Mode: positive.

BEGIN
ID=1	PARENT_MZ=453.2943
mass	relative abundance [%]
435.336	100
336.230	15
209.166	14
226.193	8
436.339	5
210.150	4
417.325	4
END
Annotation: Not annotated. Elutes at 2288 s.

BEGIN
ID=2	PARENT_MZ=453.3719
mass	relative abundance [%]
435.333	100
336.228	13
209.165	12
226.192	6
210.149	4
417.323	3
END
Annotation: No confident match or formula. Elutes at 2291 s.

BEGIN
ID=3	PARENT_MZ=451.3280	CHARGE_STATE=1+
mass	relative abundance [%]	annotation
433.318	100	C24H41N4O3+ (H2O lost)
451.328	76	precursor
324.265	17	C18H34N3O2+ (C6H9NO2 lost)
207.149	17	C12H19N2O+
209.165	10	C12H21N2O+
336.228	10	C18H30N3O3+ (C6H13NO lost)
354.239	8	C18H32N3O4+ (C6H11N lost)
432.305	6
323.280	6	C18H35N4O+ (C6H8O3 lost)
334.213	5	C18H28N3O3+ (C6H15NO lost)
206.137	4
210.149	3
208.133	3
END
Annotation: Ion C24H43N4O4+, likely [M+H]+ of C24H42N4O4; structure open. Class: Lactams. Elutes at 2297 s.
Chance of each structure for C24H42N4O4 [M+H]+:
17% O=C1CCCCC(=O)NCCCCCCNC(=O)CCCCC(=O)NCCCCC=CN1 (in silico)
83% other

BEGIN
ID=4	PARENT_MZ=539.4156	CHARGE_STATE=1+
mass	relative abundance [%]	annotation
539.417	100	precursor
471.354	19	C24H47N4O5+ (C5H8 lost)
411.370	14	C23H47N4O2+ (C6H8O3 lost)
521.407	11	C29H53N4O4+ (H2O lost)
453.344	7	C24H45N4O4+ (C5H10O lost)
210.149	5	C12H20NO2+
295.238	4	C17H31N2O2+
337.213	3	C18H29N2O4+
209.165	3	C12H21N2O+
503.396	3	C29H51N4O3+ (2 H2O lost)
435.333	2	C24H43N4O3+ (C5H12O2 lost)
394.343	2	C23H44N3O2+ (C6H11NO3 lost)
168.175	2	C11H22N+
336.228	2	C18H30N3O3+
294.254	2	C17H32N3O+
343.307	1	C18H39N4O2+ (C11H16O3 lost)
228.160	1	C12H22NO3+
245.186	1	C12H25N2O3+
END
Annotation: Ion C29H55N4O5+, likely [M+H]+ of C29H54N4O5; structure open. Elutes at 2379 s.

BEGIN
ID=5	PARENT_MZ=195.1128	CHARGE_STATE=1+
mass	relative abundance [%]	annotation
154.086	100	C8H12NO2+ (C2H3N lost)
168.102	23	C9H14NO2+ (HCN lost)
167.118	12	C9H15N2O+ (CO lost)
195.113	7	precursor
152.071	6	C8H10NO2+ (C2H5N lost)
109.028	5	C6H5O2+ (C4H10N2 lost)
178.086	3
125.047	3
END
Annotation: Ion formula C10H15N2O2+; adduct and structure open. Elutes at 2381 s.

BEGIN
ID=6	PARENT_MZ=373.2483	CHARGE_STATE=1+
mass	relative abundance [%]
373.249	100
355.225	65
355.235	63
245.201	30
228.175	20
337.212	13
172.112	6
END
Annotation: No annotation. Elutes at 2416 s.

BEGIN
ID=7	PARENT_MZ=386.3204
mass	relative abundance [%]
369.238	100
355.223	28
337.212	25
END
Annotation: No annotation. Elutes at 2565 s.

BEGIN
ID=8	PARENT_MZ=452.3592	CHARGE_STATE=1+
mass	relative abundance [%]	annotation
452.359	100	precursor
209.165	66	C12H21N2O+
336.228	54	C18H30N3O3+ (C6H16N2 lost)
434.349	51	C24H44N5O2+ (H2O lost)
226.191	35	C12H24N3O+
227.175	15	C12H23N2O2+
343.307	13	C18H39N4O2+ (C6H7NO lost)
435.333	10	C24H43N4O3+ (NH3 lost)
228.159	8	C12H22NO3+
210.149	8	C12H20NO2+
END
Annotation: Ion C24H46N5O3+, likely [M+H]+ of C24H45N5O3; structure open. Elutes at 2578 s.

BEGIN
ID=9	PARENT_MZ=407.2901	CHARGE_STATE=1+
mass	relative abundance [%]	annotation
389.280	100	C23H37N2O3+ (H2O lost)
371.269	57	C23H35N2O2+ (2 H2O lost)
353.259	23	C23H33N2O+ (3 H2O lost)
227.180	19	C17H23+ (C6H16N2O4 lost)
280.227	17	C17H30NO2+ (C6H9NO2 lost)
262.217	10	C17H28NO+ (C6H11NO3 lost)
354.243	7	C23H32NO2+ (2 H2O + NH3 lost)
244.206	4	C17H26N+ (C6H13NO4 lost)
407.291	4	precursor
279.243	4
END
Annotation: Ion C23H39N2O4+, likely [M+H]+ of C23H38N2O4; structure open. Elutes at 2640 s.

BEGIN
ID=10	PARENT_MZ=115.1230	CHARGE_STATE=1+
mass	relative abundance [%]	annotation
98.096	100	C6H12N+ (NH3 lost)
86.084	43
72.081	32	C4H10N+ (C2H5N lost)
87.092	14	C4H11N2+ (C2H4 lost)
87.867	7
70.984	7
END
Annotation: Ion C6H15N2+, likely [M+H]+ of C6H14N2; structure open. Elutes at 2777 s.

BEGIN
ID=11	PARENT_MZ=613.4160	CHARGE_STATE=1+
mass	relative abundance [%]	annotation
595.407	100	C31H55N4O7+ (H2O lost)
581.391	20	C30H53N4O7+ (CH4O lost)
337.212	17	C18H29N2O4+
369.239	16	C19H33N2O5+
563.381	12	C30H51N4O6+ (CH6O2 lost)
453.344	7
355.223	7	C18H31N2O5+
454.328	4	C24H44N3O5+ (C7H13NO3 lost)
577.397	4
468.344	4
210.149	3
435.333	3
END
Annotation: Ion C31H57N4O8+, likely [M+H]+ of C31H56N4O8; structure open. Class: Fatty Acyls. Elutes at 2821 s.
Chance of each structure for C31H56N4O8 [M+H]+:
16% COC(=O)CCCCC(=O)NCCCCCCNC(=O)CCCCC(=O)NCCCCCCNC(=O)CCCCC(=O)O (in silico)
84% other

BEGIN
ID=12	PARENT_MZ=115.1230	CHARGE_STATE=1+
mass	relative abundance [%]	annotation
98.096	100	C6H12N+ (NH3 lost)
86.084	46
72.081	40	C4H10N+ (C2H5N lost)
87.092	21	C4H11N2+ (C2H4 lost)
62.058	7
83.905	6
53.921	6
54.979	6
54.004	5
END
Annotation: Ion C6H15N2+, likely [M+H]+ of C6H14N2; structure open. Elutes at 3005 s.

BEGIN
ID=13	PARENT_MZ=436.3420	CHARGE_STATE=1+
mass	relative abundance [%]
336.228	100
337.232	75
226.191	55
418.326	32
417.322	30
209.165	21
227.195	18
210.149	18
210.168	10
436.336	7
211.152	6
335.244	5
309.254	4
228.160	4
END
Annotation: Not annotated. Elutes at 3058 s.

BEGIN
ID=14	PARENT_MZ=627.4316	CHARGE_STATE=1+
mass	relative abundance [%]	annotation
595.407	100	C31H55N4O7+ (CH4O lost)
369.238	46	C19H33N2O5+
609.422	44	C32H57N4O7+ (H2O lost)
337.212	30	C18H29N2O4+
468.343	27	C25H46N3O5+ (C7H13NO3 lost)
467.359	17
627.432	17	precursor
563.380	10	C30H51N4O6+ (C2H8O2 lost)
210.149	9	C12H20NO2+
259.202	7	C13H27N2O3+
368.254	6	C19H34N3O4+
577.396	5	C31H53N4O6+ (CH6O2 lost)
454.327	5	C24H44N3O5+ (C8H15NO3 lost)
436.317	5	C24H42N3O4+ (C8H17NO4 lost)
336.228	5	C18H30N3O3+
453.344	4
242.175	4
485.370	3
END
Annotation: Ion C32H59N4O8+, likely [M+H]+ of C32H58N4O8; structure open. Class: Fatty Acyls. Elutes at 3063 s.
Chance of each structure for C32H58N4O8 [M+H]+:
15% COC(=O)CCCCC(=O)NCCCCCCNC(=O)CCCCC(=O)NCCCCCCNC(=O)CCCCC(=O)OC (in silico)
85% other

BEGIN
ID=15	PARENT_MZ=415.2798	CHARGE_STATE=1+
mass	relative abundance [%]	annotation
369.238	100	C19H33N2O5+ (C2H6O lost)
383.254	76	C20H35N2O5+ (CH4O lost)
337.212	48	C18H29N2O4+ (C3H10O2 lost)
397.270	8	C21H37N2O5+ (H2O lost)
227.176	4
242.175	4
228.160	3
END
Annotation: Ion C21H39N2O6+, likely [M+H]+ of C21H38N2O6; structure open. Class: Fatty Acyls. Elutes at 3147 s.

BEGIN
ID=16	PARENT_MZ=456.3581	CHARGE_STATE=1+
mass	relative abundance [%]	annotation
456.359	100	precursor
355.238	19	C22H31N2O2+ (C6H15N lost)
437.339	17	C28H43N3O+•
438.345	16	C28H44N3O+ (H2O lost)
245.201	10	C16H25N2+
354.254	6	C22H32N3O+ (C6H14O lost)
228.175	3	C16H22N+
210.168	3
338.234	2	C22H30N2O+•
411.258	2
209.165	1	C12H21N2O+
337.231	1
212.165	1	C12H22NO2+
436.335	1
211.172	1
184.170	1	C11H22NO+
439.351	1
356.241	1
END
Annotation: Ion formula probably C28H46N3O2+. Elutes at 3197 s.

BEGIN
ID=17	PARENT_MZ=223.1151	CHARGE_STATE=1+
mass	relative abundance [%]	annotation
163.058	100	C10H11S+ (C3H8O lost)
205.105	69	C13H17S+ (H2O lost)
177.073	29	C11H13S+ (C2H6O lost)
172.125	12	C13H16+•
151.058	6	C9H11S+ (C4H8O lost)
END
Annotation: Ion C13H19OS+, likely [M+H]+ of C13H18OS; structure open. Class: Thiophenols. Elutes at 3317 s.

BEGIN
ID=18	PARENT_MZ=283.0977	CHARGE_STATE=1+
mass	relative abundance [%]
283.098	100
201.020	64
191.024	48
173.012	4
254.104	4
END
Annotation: No annotation. Elutes at 3399 s.

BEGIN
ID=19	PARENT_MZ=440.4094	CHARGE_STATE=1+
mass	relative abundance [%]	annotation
340.321	100	C21H42NO2+ (C6H12O lost)
300.290	19	C18H38NO2+ (C9H16O lost)
283.263	18	C18H35O2+ (C9H19NO lost)
440.410	16	precursor
384.347	6	C23H46NO3+ (C4H8 lost)
END
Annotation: Ion C27H54NO3+, likely [M+H]+ of C27H53NO3; structure open. Elutes at 3665 s.
Chance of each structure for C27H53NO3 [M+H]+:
20% CCCCCCCCCCCCCCCC(=O)OCCN1C(C)(C)CC(O)CC1(C)C (in silico)
80% other

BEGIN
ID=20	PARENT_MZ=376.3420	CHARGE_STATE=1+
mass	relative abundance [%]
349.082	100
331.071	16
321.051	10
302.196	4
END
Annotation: Unassigned. Elutes at 3671 s.

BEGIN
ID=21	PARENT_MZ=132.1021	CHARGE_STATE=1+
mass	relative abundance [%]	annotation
88.076	100	C4H10NO+ (C2H4O lost)
114.091	12	C6H12NO+ (H2O lost)
86.006	6
114.141	5
94.869	5
73.900	5
74.977	5
END
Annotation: Ion C6H14NO2+, likely [M+H]+ of C6H13NO2; structure open. Elutes at 3839 s.

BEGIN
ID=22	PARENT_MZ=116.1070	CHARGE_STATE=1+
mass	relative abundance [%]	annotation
98.096	100	C6H12N+ (H2O lost)
72.081	24	C4H10N+ (C2H4O lost)
69.087	8
63.089	7
79.946	6
87.049	6
85.882	6
62.933	6
END
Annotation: Ion formula C6H14NO+; adduct and structure open. Elutes at 3879 s.

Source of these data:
Source given for the study: environmental samples
Mass spectrometer: LTQ Orbitrap Velos Pro
Treatment: DBNPA biocide
Health: hydraulic fracturing unimpacted
Microcosm type: biotic
Time: day 0
Material: stream water
Setting: West Elk stream
Title: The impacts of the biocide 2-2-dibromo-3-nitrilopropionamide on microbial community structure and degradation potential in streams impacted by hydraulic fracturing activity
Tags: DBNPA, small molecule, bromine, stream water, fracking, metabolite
